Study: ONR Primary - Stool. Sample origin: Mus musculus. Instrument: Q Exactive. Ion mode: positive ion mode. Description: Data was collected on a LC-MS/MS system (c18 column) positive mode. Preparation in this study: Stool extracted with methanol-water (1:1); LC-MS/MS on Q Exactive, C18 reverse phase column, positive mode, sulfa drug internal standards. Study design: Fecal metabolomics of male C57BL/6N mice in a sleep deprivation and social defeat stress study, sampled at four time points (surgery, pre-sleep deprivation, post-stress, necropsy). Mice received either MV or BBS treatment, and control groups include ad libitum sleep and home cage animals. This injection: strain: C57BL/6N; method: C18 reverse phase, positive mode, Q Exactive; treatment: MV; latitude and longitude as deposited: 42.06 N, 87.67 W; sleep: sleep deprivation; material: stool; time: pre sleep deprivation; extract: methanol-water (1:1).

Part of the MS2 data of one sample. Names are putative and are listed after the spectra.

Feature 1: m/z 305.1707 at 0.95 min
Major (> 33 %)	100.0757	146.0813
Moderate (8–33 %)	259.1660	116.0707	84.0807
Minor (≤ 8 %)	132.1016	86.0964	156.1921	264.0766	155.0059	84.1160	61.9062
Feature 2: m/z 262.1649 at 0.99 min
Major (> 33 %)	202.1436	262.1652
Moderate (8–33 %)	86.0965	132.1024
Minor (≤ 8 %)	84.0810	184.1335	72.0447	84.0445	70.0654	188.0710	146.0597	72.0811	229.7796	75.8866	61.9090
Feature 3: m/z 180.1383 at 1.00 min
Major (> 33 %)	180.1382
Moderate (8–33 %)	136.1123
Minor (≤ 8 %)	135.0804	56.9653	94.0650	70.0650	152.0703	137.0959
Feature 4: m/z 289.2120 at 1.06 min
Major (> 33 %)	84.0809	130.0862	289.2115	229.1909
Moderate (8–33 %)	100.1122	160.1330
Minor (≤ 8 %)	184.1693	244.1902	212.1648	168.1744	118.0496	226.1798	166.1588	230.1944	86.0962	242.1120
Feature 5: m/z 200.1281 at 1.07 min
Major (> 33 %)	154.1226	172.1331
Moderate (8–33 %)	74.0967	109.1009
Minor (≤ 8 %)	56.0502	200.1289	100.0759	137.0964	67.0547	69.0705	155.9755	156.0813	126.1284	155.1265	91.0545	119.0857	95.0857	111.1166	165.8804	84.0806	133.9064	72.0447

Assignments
1 (305.1707): C13H25N2O6+; most likely C13H24N2O6 as [M+H]+. No structure assigned. Likely class: Carboxylic acids and derivatives.
Chance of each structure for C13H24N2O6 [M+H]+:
- CCC(C)C(NC(=O)C(NC(C)C(=O)O)C(C)O)C(=O)O (in silico) (5%)
- CCC(C)C(NC(=O)C(C)NC(C(=O)O)C(C)O)C(=O)O (in silico) (5%)
- not listed (90%)
Peak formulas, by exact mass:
- m/z 84.0807 C5H10N+
- m/z 86.0964 C5H12N+
- m/z 100.0757 C5H10NO+
- m/z 116.0707 C5H10NO2+ (loss of C8H15NO4)
- m/z 132.1016 C6H14NO2+ (loss of C7H11NO4)
- m/z 146.0813 C6H12NO3+ (loss of C7H13NO3)
- m/z 259.1660 C12H23N2O4+ (loss of CH2O2)
2 (262.1649): The ion is C12H24NO5+.
Peak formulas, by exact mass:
- m/z 70.0654 C4H8N+ (loss of C8H16O5)
- m/z 72.0447 C3H6NO+ (loss of C9H18O4)
- m/z 84.0445 C4H6NO+ (loss of C8H18O4)
- m/z 84.0810 C5H10N+ (loss of C7H14O5)
- m/z 86.0965 C5H12N+ (loss of C7H12O5)
- m/z 132.1024 C6H14NO2+ (loss of C6H10O3)
- m/z 184.1335 C10H18NO2+ (loss of C2H6O3)
- m/z 202.1436 C10H20NO3+ (loss of C2H4O2)
- m/z 262.1652 C12H24NO5+ (precursor)
3 (180.1383): The ion is C11H18NO+.
Chance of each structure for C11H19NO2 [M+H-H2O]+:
- O=C(O)CC1CCCN2CCCCC12 (34%)
- not listed (66%)
Peak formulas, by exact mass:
- m/z 70.0650 C4H8N+ (loss of C7H10O)
- m/z 94.0650 C6H8N+ (loss of C5H10O)
- m/z 135.0804 C9H11O+ (loss of C2H7N)
- m/z 136.1123 C9H14N+ (loss of C2H4O)
- m/z 137.0959 C9H13O+ (loss of C2H5N)
- m/z 180.1382 C11H18NO+ (precursor)
4 (289.2120): C14H29N2O4+; most likely C14H28N2O4 as [M+H]+. No structure assigned. Likely class: Carboxylic acids and derivatives.
Peak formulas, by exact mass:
- m/z 84.0809 C5H10N+
- m/z 100.1122 C6H14N+ (loss of C8H15NO4)
- m/z 130.0862 C6H12NO2+ (loss of C8H17NO2)
- m/z 160.1330 C8H18NO2+ (loss of C6H11NO2)
- m/z 184.1693 C11H22NO+ (loss of C3H7NO3)
- m/z 229.1909 C12H25N2O2+ (loss of C2H4O2)
- m/z 244.1902 C13H26NO3+ (loss of CH3NO)
- m/z 289.2115 C14H29N2O4+ (precursor)
5 (200.1281): The ion is C10H18NO3+. Likely class: Carboxylic acids and derivatives.
Peak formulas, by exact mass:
- m/z 56.0502 C3H6N+ (loss of C7H12O3)
- m/z 74.0967 C4H12N+ (loss of C6H6O3)
- m/z 109.1009 C8H13+ (loss of C2H5NO3)
- m/z 154.1226 C9H16NO+ (loss of CH2O2)
- m/z 172.1331 C9H18NO2+ (loss of CO)
- m/z 200.1289 C10H18NO3+ (precursor)
